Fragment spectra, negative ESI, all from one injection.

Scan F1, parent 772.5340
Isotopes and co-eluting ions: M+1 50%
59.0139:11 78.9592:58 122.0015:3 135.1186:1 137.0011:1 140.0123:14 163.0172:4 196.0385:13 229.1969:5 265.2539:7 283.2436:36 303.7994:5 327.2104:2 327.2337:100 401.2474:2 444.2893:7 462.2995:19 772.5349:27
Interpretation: Ion formula C45H75NO7P-; adduct and structure open. It comes off at 12.6 min. Energy setting: 40.

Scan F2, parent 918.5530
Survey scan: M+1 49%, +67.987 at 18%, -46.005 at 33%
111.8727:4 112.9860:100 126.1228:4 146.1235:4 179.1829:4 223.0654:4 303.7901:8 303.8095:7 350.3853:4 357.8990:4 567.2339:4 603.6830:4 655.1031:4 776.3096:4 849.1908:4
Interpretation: Ion formula C48H82NNaO12P-; adduct and structure open. Another ion of the same compound would help confirm this. It comes off at 12.6 min. Energy setting: 40.

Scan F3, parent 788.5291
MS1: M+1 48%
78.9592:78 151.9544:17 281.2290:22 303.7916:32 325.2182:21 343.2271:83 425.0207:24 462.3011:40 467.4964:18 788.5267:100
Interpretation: Main product ions: 281.2290 C21H29-, 78.9592 O3P-. C45H75NO8P-; most likely C45H76NO8P as [M-H]-. No structure assigned. It comes off at 12.6 min. Energy setting: 40.

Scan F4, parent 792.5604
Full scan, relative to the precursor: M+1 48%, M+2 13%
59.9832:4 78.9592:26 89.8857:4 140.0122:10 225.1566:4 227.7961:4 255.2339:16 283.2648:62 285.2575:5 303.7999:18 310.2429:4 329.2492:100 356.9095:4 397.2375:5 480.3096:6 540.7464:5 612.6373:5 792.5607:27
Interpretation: Fragments are those of a phosphatidylethanolamine. Mass fits PE 18:0_22:5, C45H80NO8P, as [M-H]-. Chain lengths come from the fragments; sn-positions and double-bond positions are open. It comes off at 12.7 min. Energy setting: 40.

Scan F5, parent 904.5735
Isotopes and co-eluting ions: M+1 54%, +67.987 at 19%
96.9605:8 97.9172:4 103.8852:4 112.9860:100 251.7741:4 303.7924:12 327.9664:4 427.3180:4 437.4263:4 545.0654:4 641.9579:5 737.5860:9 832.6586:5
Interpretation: Ion formula C48H84NNaO11P-; adduct and structure open. Another ion of the same compound would help confirm this. It comes off at 12.7 min. Energy setting: 40.

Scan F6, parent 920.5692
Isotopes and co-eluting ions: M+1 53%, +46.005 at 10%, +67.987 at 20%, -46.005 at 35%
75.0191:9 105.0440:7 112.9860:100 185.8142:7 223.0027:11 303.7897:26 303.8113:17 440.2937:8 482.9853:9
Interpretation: Ion formula C48H84NNaO12P-; adduct and structure open. Another ion of the same compound would help confirm this. It comes off at 12.8 min. Energy setting: 40.

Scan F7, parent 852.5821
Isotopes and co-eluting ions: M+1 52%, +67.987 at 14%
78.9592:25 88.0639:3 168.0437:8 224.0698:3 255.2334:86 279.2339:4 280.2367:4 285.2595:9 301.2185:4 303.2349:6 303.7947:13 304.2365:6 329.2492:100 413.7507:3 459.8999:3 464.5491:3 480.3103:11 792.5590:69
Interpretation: [M+HCOO]- of PC 16:0_22:5, C46H82NO8P (rule-based lipid annotation). Chain lengths come from the fragments; sn-positions and double-bond positions are open. It comes off at 12.8 min. Energy setting: 40.

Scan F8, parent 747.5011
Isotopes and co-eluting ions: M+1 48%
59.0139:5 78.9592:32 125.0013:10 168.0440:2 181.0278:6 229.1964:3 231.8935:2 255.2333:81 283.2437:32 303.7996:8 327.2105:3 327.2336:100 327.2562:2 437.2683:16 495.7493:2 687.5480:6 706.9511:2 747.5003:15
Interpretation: Ion formula C43H72O8P-; adduct and structure open. Likely class: Glycerophospholipids. It comes off at 12.8 min. Energy setting: 40.

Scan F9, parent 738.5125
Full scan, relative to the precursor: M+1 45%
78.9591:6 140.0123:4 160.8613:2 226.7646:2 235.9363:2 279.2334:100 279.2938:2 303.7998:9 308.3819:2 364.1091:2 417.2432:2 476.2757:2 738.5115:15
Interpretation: Fragment formulas: 279.2334 C18H31O2-, 78.9591 O3P-. [M-H]- of PE 18:2_18:2, C41H74NO8P (rule-based lipid annotation). Double-bond positions are not determined. It comes off at 12.8 min. Energy setting: 40.

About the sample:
Species: Homo sapiens
Instrument: Thermo Q Exactive HF-X Orbitrap
Method: reversed phase C18, negative mode
Treatment: untreated control
Material: monocytes (cultured cells)
Sample: sample source: Cultured cells; chromatography: Reversed phase; ACQUITY UPLC BEH C18 (100 x 2.1mm,1.7um)
Study: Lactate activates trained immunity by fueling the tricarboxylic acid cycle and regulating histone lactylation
